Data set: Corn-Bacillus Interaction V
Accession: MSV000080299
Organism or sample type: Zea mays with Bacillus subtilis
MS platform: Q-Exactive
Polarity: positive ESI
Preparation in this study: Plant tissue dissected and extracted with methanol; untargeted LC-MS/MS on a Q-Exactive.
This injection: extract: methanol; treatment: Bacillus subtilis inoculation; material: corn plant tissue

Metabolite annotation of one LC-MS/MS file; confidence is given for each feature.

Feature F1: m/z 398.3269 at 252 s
184.133 4 C10H18NO2+
198.149 4 C11H20NO2+
254.211 30 C15H28NO2+
255.215 6
272.222 100 C15H30NO3+
273.225 20
380.316 7 C23H42NO3+ loss of H2O
398.327 15 C23H44NO4+ (precursor)
Ion formula probably C23H44NO4+.

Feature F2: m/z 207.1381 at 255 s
79.054 35 C6H7+
81.070 14 C6H9+
84.960 31
91.054 29 C7H7+
93.070 100 C7H9+
94.073 9
95.049 10 C6H7O+
105.070 18 C8H9+
107.085 10 C8H11+
119.085 10 C9H11+ loss of C4H8O2
129.070 10 C10H9+ loss of C3H10O2
143.997 11
145.101 10 C11H13+ loss of C2H6O2
147.117 56 C11H15+ loss of C2H4O2
161.132 9 C12H17+ loss of CH2O2
171.117 27 C13H15+ loss of 2 H2O
189.127 13 C13H17O+ loss of H2O
207.138 24 C13H19O2+ (precursor)
Composition C13H19O2+; not identified further.

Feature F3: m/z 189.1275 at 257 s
79.054 10 C6H7+
91.054 52 C7H7+ loss of C6H10O
93.071 8 C7H9+ loss of C6H8O
105.070 27 C8H9+ loss of C5H8O
105.963 14
117.071 9
119.085 10 C9H11+ loss of C4H6O
129.070 29 C10H9+ loss of C3H8O
133.103 7
139.982 15
143.086 19 C11H11+ loss of C2H6O
145.101 22 C11H13+ loss of C2H4O
148.089 8 C10H12O+•
161.132 12 C12H17+ loss of CO
167.977 22
171.117 76 C13H15+ loss of H2O
172.121 12
189.127 100 C13H17O+ (precursor)
Composition C13H17O+; not identified further.

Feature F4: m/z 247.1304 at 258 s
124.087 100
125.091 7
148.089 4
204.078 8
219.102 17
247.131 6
Composition C13H20NaO3+; not identified further. Another ion of the same compound would help confirm this.

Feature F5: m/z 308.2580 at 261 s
79.055 8 C6H7+
81.070 14 C6H9+
83.086 8 C6H11+
87.044 10 C4H7O2+
91.055 5 C7H7+
93.070 11 C7H9+
95.087 8 C7H11+
97.101 11 C7H13+
105.070 7 C8H9+
107.085 10 C8H11+
109.101 7 C8H13+
119.086 7 C9H11+
121.102 5
125.096 11 C8H13O+
189.130 8
273.184 6
291.195 9
308.258 100 C19H34NO2+ (precursor)
Composition C19H34NO2+; not identified further.
